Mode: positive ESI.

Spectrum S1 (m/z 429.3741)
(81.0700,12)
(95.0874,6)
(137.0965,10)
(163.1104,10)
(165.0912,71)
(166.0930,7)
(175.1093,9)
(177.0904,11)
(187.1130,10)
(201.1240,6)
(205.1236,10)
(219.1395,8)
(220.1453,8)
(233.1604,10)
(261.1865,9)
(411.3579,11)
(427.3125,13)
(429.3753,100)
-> Composition C29H49O2+; not identified further. RT 541 s.
Annotated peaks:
  81.0700 C6H9+
  137.0965 C9H13O+
  165.0912 C10H13O2+
  177.0904 C11H13O2+
  220.1453 C14H20O2+•
  429.3753 precursor

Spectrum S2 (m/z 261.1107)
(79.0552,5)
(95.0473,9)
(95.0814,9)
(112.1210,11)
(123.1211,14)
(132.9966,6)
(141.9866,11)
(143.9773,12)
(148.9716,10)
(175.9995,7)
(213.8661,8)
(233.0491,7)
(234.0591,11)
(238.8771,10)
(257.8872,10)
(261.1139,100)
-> No annotation. RT 439 s.

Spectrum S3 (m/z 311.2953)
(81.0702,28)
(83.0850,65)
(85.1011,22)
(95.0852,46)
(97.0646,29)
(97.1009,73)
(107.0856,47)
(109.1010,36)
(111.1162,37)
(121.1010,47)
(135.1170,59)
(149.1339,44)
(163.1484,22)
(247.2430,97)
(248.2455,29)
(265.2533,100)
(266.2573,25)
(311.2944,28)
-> C20H39O2+; most likely C20H38O2 as [M+H]+. No structure assigned. Likely class: Fatty Acyls. RT 436 s.
Annotated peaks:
  81.0702 C6H9+
  83.0850 C6H11+
  85.1011 C6H13+
  95.0852 C7H11+
  97.0646 C6H9O+
  97.1009 C7H13+
  107.0856 C8H11+
  109.1010 C8H13+
  111.1162 C8H15+
  121.1010 C9H13+
  135.1170 C10H15+
  163.1484 C12H19+
  247.2430 C18H31+
  265.2533 C18H33O+
  311.2944 precursor

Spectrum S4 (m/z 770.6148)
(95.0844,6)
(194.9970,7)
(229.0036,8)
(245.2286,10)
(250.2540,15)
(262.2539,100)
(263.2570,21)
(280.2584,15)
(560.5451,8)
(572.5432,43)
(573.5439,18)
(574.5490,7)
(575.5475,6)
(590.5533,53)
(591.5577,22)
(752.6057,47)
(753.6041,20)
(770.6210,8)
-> C44H84NO9+; most likely C44H83NO9 as [M+H]+. No structure assigned. Likely class: Sphingolipids. RT 566 s.
Annotated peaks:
  262.2539 C18H32N+
  752.6057 C44H82NO8+
  770.6210 precursor

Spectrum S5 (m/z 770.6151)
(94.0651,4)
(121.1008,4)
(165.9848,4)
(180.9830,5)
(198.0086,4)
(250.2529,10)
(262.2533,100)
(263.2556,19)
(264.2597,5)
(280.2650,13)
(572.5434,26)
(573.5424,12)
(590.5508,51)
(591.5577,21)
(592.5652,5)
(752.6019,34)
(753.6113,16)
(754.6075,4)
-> C44H84NO9+; most likely C44H83NO9 as [M+H]+. No structure assigned. Likely class: Sphingolipids. RT 567 s.
Annotated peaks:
  94.0651 C6H8N+
  121.1008 C9H13+
  250.2529 C17H32N+
  262.2533 C18H32N+
  590.5508 C38H72NO3+
  592.5652 C38H74NO3+
  752.6019 C44H82NO8+
  753.6113 C44H83NO8+•

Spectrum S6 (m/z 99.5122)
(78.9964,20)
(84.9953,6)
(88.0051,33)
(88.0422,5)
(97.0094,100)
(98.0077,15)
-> No annotation. RT 511 s.

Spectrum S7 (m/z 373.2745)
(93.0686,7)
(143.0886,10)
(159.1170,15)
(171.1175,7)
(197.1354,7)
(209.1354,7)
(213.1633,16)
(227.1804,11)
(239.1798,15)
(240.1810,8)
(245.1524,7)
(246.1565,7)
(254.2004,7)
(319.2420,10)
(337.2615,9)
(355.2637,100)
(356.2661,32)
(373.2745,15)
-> Composition C24H37O3+; not identified further. Likely class: Steroids and steroid derivatives. May be an in-source fragment. RT 527 s.
Annotated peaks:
  159.1170 C12H15+
  171.1175 C13H15+
  213.1633 C16H21+
  227.1804 C17H23+
  239.1798 C18H23+
  319.2420 C24H31+
  355.2637 C24H35O2+
  373.2745 precursor

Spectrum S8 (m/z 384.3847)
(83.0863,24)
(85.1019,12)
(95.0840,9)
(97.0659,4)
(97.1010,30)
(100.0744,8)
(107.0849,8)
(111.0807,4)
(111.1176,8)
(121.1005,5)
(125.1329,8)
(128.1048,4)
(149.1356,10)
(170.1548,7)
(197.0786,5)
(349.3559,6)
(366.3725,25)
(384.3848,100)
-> Composition C24H50NO2+; not identified further. RT 528 s.
Annotated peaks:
  83.0863 C6H11+
  85.1019 C6H13+
  97.1010 C7H13+
  107.0849 C8H11+
  111.0807 C7H11O+
  111.1176 C8H15+
  121.1005 C9H13+
  125.1329 C9H17+
  170.1548 C10H20NO+
  366.3725 C24H48NO+
  384.3848 precursor

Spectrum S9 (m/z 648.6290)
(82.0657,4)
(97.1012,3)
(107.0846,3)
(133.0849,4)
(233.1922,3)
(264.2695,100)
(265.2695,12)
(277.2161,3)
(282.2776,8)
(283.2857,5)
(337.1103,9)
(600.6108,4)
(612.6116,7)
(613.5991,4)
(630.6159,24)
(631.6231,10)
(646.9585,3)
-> Fragments are those of a ceramide. Mass fits Cer 18:1;O2/24:1, C42H81NO3, as [M+H]+. RT 572 s.
Annotated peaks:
  264.2695 C18H34N+

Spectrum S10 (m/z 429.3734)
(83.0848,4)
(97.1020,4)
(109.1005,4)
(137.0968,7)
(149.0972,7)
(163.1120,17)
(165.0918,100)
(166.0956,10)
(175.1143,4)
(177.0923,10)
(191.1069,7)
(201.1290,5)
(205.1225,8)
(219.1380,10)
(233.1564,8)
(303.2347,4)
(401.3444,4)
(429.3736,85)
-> Composition C29H49O2+; not identified further. Likely class: Prenol lipids. RT 549 s.
Candidates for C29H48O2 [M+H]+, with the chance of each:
  Cc1c(C)c2c(c(C)c1O)CCC(C)(C=CCC(C)CCCC(C)CCCC(C)C)O2, p=0.26
  something else, p=0.74
Annotated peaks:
  97.1020 C7H13+
  109.1005 C8H13+
  137.0968 C9H13O+
  163.1120 C11H15O+
  165.0918 C10H13O2+
  191.1069 C12H15O2+
  205.1225 C13H17O2+
  219.1380 C14H19O2+
  429.3736 precursor

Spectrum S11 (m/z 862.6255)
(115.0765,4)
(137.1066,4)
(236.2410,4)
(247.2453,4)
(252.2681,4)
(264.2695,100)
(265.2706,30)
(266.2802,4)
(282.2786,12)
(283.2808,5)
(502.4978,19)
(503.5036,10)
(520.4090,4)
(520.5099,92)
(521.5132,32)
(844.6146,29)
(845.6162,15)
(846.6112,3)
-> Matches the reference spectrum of Hex2Cer 18:1;O2/16:0: C46H87NO13, ion [M+H]+. Double-bond positions are not determined. (dihexosylceramide). RT 505 s.
Annotated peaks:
  252.2681 C17H34N+
  264.2695 C18H34N+
  282.2786 C18H36NO+
  502.4978 C34H64NO+
  520.5099 C34H66NO2+
  844.6146 C46H86NO12+

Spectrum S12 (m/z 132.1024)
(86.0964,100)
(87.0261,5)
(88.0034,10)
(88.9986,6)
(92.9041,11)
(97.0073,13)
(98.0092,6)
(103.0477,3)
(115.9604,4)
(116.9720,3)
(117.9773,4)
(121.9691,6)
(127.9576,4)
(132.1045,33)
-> C6H14NO2+; most likely C6H13NO2 as [M+H]+. No structure assigned. Likely class: Carboxylic acids and derivatives. RT 470 s.
Candidates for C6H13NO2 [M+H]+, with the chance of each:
  Leucine, CC(C)CC(N)C(=O)O, p=0.13
  Isoleucine, CCC(C)C(N)C(=O)O, p=0.06
  Norleucine, CCCCC(N)C(=O)O, p=0.04
  something else, p=0.77
Annotated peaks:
  86.0964 C5H12N+

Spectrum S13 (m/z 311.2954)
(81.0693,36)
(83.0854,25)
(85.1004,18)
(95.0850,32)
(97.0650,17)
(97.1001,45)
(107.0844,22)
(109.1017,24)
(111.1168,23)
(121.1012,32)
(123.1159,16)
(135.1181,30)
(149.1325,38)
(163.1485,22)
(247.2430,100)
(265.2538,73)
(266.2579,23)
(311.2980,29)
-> C20H39O2+; most likely C20H38O2 as [M+H]+. No structure assigned. Likely class: Fatty Acyls. RT 435 s.
Annotated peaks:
  81.0693 C6H9+
  83.0854 C6H11+
  85.1004 C6H13+
  95.0850 C7H11+
  97.0650 C6H9O+
  109.1017 C8H13+
  111.1168 C8H15+
  121.1012 C9H13+
  123.1159 C9H15+
  149.1325 C11H17+
  163.1485 C12H19+
  247.2430 C18H31+
  311.2980 precursor

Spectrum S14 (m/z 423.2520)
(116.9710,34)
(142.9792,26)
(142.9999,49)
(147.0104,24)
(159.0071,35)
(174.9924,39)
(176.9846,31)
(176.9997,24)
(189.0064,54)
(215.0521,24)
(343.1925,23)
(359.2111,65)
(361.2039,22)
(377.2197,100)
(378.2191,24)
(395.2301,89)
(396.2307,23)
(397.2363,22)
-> Unknown. RT 472 s.

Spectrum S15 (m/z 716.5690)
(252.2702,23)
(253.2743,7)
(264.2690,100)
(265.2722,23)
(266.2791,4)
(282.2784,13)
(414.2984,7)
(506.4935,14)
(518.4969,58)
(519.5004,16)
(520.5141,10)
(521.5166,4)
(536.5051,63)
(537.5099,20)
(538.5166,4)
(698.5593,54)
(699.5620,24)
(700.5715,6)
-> C40H78NO9+; most likely C40H77NO9 as [M+H]+. No structure assigned. Likely class: Sphingolipids. RT 519 s.
Annotated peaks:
  264.2690 C18H34N+
  282.2784 C18H36NO+
  506.4935 C33H64NO2+
  536.5051 C34H66NO3+

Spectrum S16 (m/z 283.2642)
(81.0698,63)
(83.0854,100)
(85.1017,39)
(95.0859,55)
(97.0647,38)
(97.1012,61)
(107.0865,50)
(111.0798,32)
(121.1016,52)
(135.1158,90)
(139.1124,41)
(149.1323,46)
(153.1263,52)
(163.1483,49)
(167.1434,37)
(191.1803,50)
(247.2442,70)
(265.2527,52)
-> Composition C18H35O2+; not identified further. RT 441 s.
Annotated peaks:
  81.0698 C6H9+
  83.0854 C6H11+
  85.1017 C6H13+
  95.0859 C7H11+
  97.0647 C6H9O+
  97.1012 C7H13+
  107.0865 C8H11+
  111.0798 C7H11O+
  121.1016 C9H13+
  135.1158 C10H15+
  139.1124 C9H15O+
  149.1323 C11H17+
  167.1434 C11H19O+
  265.2527 C18H33O+

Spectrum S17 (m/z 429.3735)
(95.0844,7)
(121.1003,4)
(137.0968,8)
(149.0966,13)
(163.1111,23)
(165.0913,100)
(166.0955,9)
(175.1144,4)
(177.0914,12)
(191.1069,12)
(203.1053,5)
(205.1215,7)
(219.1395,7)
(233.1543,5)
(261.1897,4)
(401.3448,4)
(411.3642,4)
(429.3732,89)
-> Composition C29H49O2+; not identified further. Likely class: Prenol lipids. RT 550 s.
Candidates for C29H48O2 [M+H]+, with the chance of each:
  Cc1c(C)c2c(c(C)c1O)CCC(C)(C=CCC(C)CCCC(C)CCCC(C)C)O2, p=0.26
  something else, p=0.74
Annotated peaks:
  137.0968 C9H13O+
  149.0966 C10H13O+
  163.1111 C11H15O+
  165.0913 C10H13O2+
  177.0914 C11H13O2+
  191.1069 C12H15O2+
  205.1215 C13H17O2+
  233.1543 C15H21O2+
  429.3732 precursor

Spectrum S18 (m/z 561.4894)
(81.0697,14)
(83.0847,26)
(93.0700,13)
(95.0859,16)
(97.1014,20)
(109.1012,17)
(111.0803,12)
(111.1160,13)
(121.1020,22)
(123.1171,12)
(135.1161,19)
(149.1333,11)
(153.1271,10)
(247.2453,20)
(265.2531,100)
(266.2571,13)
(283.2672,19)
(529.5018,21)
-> Composition C36H65O4+; not identified further. RT 591 s.
Annotated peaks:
  81.0697 C6H9+
  83.0847 C6H11+
  93.0700 C7H9+
  95.0859 C7H11+
  97.1014 C7H13+
  109.1012 C8H13+
  111.0803 C7H11O+
  111.1160 C8H15+
  121.1020 C9H13+
  123.1171 C9H15+
  135.1161 C10H15+
  149.1333 C11H17+
  153.1271 C10H17O+
  265.2531 C18H33O+

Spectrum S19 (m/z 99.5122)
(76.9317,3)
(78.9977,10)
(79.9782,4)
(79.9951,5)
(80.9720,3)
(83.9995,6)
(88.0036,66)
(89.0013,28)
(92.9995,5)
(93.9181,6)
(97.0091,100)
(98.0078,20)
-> No confident match or formula. RT 479 s.

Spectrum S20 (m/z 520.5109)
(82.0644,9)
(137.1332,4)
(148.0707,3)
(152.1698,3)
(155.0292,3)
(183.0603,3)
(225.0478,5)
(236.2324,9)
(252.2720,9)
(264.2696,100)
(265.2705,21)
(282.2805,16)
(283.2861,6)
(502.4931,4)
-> Composition C34H66NO2+; not identified further. Likely class: Sphingolipids. RT 591 s.
Annotated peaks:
  82.0644 C5H8N+
  264.2696 C18H34N+

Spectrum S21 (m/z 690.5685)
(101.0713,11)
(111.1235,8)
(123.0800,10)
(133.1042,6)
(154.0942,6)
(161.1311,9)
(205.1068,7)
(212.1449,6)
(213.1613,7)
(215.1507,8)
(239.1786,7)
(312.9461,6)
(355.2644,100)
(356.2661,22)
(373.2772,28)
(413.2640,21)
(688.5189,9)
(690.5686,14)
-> Composition C42H76NO6+; not identified further. Likely class: Steroids and steroid derivatives. RT 534 s.
Annotated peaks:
  123.0800 C8H11O+
  205.1068 C9H17O5+
  239.1786 C18H23+
  355.2644 C24H35O2+
  373.2772 C27H35N+•
  690.5686 precursor

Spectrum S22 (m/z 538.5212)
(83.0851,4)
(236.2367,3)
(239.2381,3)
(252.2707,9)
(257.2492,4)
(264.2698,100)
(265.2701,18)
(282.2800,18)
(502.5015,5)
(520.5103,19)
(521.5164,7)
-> Lipid: Cer 18:1;O2/16:0 (C34H67NO3, [M+H]+). Double-bond positions are not determined. RT 589 s.
Annotated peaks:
  282.2800 C18H36NO+
  520.5103 C34H66NO2+

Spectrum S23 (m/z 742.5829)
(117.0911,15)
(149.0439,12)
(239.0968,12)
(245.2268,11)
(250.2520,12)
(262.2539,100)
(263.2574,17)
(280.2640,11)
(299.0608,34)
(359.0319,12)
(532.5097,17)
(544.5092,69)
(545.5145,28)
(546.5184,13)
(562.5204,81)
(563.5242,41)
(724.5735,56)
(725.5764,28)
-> C42H80NO9+; most likely C42H79NO9 as [M+H]+. No structure assigned. Likely class: Sphingolipids. RT 536 s.
Annotated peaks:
  117.0911 C6H13O2+
  149.0439 C5H9O5+
  245.2268 C18H29+
  250.2520 C17H32N+
  262.2539 C18H32N+
  280.2640 C18H34NO+
  532.5097 C35H66NO2+
  544.5092 C36H66NO2+
  562.5204 C36H68NO3+
  724.5735 C42H78NO8+

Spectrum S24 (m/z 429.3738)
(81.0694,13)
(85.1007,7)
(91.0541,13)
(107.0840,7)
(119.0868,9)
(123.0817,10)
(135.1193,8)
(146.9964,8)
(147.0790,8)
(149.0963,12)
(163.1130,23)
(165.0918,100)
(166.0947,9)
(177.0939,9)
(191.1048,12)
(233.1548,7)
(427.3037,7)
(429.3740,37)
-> Composition C29H49O2+; not identified further. RT 539 s.
Annotated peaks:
  81.0694 C6H9+
  85.1007 C6H13+
  91.0541 C7H7+
  149.0963 C10H13O+
  165.0918 C10H13O2+
  429.3740 precursor

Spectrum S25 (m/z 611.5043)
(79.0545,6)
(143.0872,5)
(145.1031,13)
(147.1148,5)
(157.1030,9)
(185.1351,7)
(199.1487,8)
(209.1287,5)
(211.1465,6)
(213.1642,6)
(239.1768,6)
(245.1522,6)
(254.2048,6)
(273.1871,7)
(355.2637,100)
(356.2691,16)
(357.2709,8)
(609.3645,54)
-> Composition C40H67O4+; not identified further. Likely class: Steroids and steroid derivatives. RT 528 s.
Annotated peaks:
  79.0545 C6H7+
  199.1487 C15H19+
  213.1642 C16H21+
  355.2637 C24H35O2+

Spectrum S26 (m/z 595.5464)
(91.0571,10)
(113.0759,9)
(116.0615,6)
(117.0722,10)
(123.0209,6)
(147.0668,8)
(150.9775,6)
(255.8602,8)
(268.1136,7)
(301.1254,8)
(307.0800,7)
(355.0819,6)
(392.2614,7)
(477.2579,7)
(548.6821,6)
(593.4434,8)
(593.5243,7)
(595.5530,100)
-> Unassigned. RT 443 s.

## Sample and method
Species: Homo sapiens
Mass spectrometer: maXis
Preparation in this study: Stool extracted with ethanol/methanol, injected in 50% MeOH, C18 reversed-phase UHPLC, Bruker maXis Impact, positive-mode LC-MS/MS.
Run details: clinical group: rotavirus vaccine responder; recent antibiotic use: <1 month; extract: ethanol extraction; material: stool
Project: CMI - UVA Fecal Metabolomics 10.11.2018
Keywords: CMI, GNPS, Fecal, Metabolomics
